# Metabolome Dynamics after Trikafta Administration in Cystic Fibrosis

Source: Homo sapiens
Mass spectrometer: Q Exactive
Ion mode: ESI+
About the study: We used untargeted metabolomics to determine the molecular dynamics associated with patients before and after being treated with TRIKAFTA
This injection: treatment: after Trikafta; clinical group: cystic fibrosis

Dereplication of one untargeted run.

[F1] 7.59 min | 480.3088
[55.054 ... 189 "C4H7+" | 57.034 ... 75 "C3H5O+" | 69.070 ... 227 "C5H9+" | 81.070 ... 156 "C6H9+" | 83.085 ... 108 "C6H11+" | 95.086 ... 102 "C7H11+" | 97.101 ... 83 "C7H13+" | 135.117 ... 83 "C10H15+" | 271.178 ... 65 | 295.805 ... 59 | 301.891 ... 76 | 339.288 ... 999 "C21H39O3+" | 399.703 ... 58 | 426.457 ... 66]
Call: [M+H]+ of LPE 18:1, C23H46NO7P (rule-based lipid annotation).

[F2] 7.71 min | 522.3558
[60.081 ... 192 "C3H10N+" | 69.070 ... 28 | 71.073 ... 69 | 81.070 ... 41 "C6H9+" | 86.096 ... 590 "C5H12N+" | 104.107 ... 999 "C5H14NO+" | 124.139 ... 31 | 125.000 ... 307 "C2H6O4P+" | 184.073 ... 978 "C5H15NO4P+" | 274.345 ... 27 | 307.924 ... 28 | 325.654 ... 32 | 353.661 ... 25 | 364.806 ... 31 | 418.217 ... 29 | 504.345 ... 95 "C26H51NO6P+" | 509.325 ... 31 | 522.354 ... 453 "C26H53NO7P+ (precursor)"]
Call: Lipid: LPC 18:1 (C26H52NO7P, [M+H]+). The chain is known only by its carbons and double bonds.

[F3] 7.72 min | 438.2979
[55.054 ... 111 "C4H7+" | 56.050 ... 147 "C3H6N+" | 58.065 ... 68 "C3H8N+" | 60.942 ... 53 | 69.070 ... 129 "C5H9+" | 81.070 ... 96 "C6H9+" | 83.085 ... 78 "C6H11+" | 84.081 ... 213 "C5H10N+" | 155.009 ... 148 "C3H8O5P+" | 266.284 ... 999 "C18H36N+" | 284.295 ... 510 "C18H38NO+" | 420.285 ... 395 | 438.297 ... 806 "C21H45NO6P+ (precursor)"]
Call: Likely formula C21H44NO6P ([M+H]+, ion C21H45NO6P+). Likely class: Glycerophospholipids. Estimated probability 0.96.
Chance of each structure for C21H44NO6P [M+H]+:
- CCCCCCCCCCCCCCC=CNCCOP(=O)(O)OCC(O)CO (in silico): 6%
- CCCCCCCCCCCCCCC=COCC(CO)OP(=O)(O)OCCN: 5%
- none of these: 89%

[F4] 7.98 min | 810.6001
[60.081 ... 68 "C3H10N+" | 71.073 ... 33 | 83.918 ... 27 | 85.886 ... 27 | 86.096 ... 301 "C5H12N+" | 89.878 ... 27 | 98.984 ... 36 | 125.000 ... 179 "C2H6O4P+" | 134.819 ... 28 | 151.826 ... 35 | 177.948 ... 29 | 184.073 ... 999 "C5H15NO4P+" | 218.009 ... 31 | 448.766 ... 33 | 601.441 ... 33 | 731.851 ... 35 | 810.595 ... 58 "C46H85NO8P+ (precursor)"]
Call: Lipid: PC 38:4 (C46H84NO8P, [M+H]+).

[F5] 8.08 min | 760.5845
[60.081 ... 64 "C3H10N+" | 71.073 ... 24 | 86.096 ... 315 "C5H12N+" | 98.984 ... 23 | 104.107 ... 19 | 125.000 ... 201 "C2H6O4P+" | 184.073 ... 999 "C5H15NO4P+" | 760.582 ... 49 "C42H83NO8P+ (precursor)"]
Call: [M+H]+ of PC 34:1, C42H82NO8P (rule-based lipid annotation). Only the total of carbons and double bonds is known.

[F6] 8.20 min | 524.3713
[57.070 ... 63 "C4H9+" | 60.081 ... 160 "C3H10N+" | 71.073 ... 54 | 86.096 ... 575 "C5H12N+" | 104.107 ... 999 "C5H14NO+" | 125.000 ... 222 "C2H6O4P+" | 150.188 ... 22 | 184.073 ... 994 "C5H15NO4P+" | 233.058 ... 21 | 327.071 ... 26 | 506.360 ... 78 "C26H53NO6P+" | 524.371 ... 371 "C26H55NO7P+ (precursor)"]
Call: Level 3: LPC 18:0 | C26H54NO7P | [M+H]+.

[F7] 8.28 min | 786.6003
[60.081 ... 53 "C3H10N+" | 71.073 ... 18 | 86.096 ... 289 "C5H12N+" | 98.984 ... 24 | 104.107 ... 22 | 125.000 ... 171 "C2H6O4P+" | 184.073 ... 999 "C5H15NO4P+" | 292.213 ... 11 | 786.603 ... 62 "C44H85NO8P+ (precursor)"]
Call: phosphatidylcholine; PC 36:2; C44H84NO8P; [M+H]+.

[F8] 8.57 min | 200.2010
[74.097 ... 99 "C4H12N+" | 88.076 ... 94 "C4H10NO+" | 106.097 ... 77 | 130.159 ... 312 "C8H20N+" | 131.122 ... 79 | 144.138 ... 126 "C8H18NO+" | 148.908 ... 71 | 200.201 ... 999 "C12H26NO+ (precursor)"]
Call: Likely formula C12H25NO ([M+H]+, ion C12H26NO+). Estimated probability 0.97.
Chance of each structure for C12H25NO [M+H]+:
- N,N-dibutylbutanamide, CCCCN(CCCC)C(=O)CCC: 11%
- N,N-dibutyl-2-methylpropanamide, CCCCN(CCCC)C(=O)C(C)C: 3%
- none of these: 86%

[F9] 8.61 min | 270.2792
[57.070 ... 365 "C4H9+" | 71.086 ... 356 "C5H11+" | 82.976 ... 39 | 158.154 ... 273 "C9H20NO+" | 270.279 ... 999 "C17H36NO+ (precursor)"]
Call: Likely formula C17H35NO ([M+H]+, ion C17H36NO+). Estimated probability 0.97.
Chance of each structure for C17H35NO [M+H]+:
- N,N-bis(2-ethylhexyl)formamide, CCCCC(CC)CN(C=O)CC(CC)CCCC: 28%
- N,N-dioctylformamide, CCCCCCCCN(C=O)CCCCCCCC: 6%
- N-octylnonanamide, CCCCCCCCNC(=O)CCCCCCCC: 4%
- none of these: 62%

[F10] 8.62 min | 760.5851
[60.081 ... 84 "C3H10N+" | 71.073 ... 41 | 86.096 ... 417 "C5H12N+" | 98.984 ... 36 | 104.107 ... 22 | 125.000 ... 264 "C2H6O4P+" | 184.073 ... 999 "C5H15NO4P+" | 760.584 ... 61 "C42H83NO8P+ (precursor)"]
Call: Fragments are those of a phosphatidylcholine. Mass fits PC 34:1, C42H82NO8P, as [M+H]+.

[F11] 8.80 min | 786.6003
[53.939 ... 17 | 54.996 ... 21 | 56.910 ... 20 | 60.081 ... 48 "C3H10N+" | 86.096 ... 203 "C5H12N+" | 104.958 ... 27 | 125.000 ... 135 "C2H6O4P+" | 184.073 ... 999 "C5H15NO4P+" | 185.805 ... 26 | 195.789 ... 26 | 247.917 ... 24 | 431.057 ... 28 | 548.189 ... 25 | 600.019 ... 28 | 703.794 ... 27 | 728.562 ... 24 | 743.276 ... 31 | 786.596 ... 53 "C44H85NO8P+ (precursor)"]
Call: PC 36:2, C44H84NO8P, [M+H]+; phosphatidylcholine by its class-specific fragments.

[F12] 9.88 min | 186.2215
[57.070 ... 130 "C4H9+" | 74.096 ... 98 "C4H12N+" | 75.896 ... 26 | 90.890 ... 28 | 119.873 ... 31 | 130.159 ... 222 "C8H20N+" | 186.221 ... 999 "C12H28N+ (precursor)"]
Call: The ion is C12H28N+. Likely class: Organonitrogen compounds. Estimated probability 1.00.
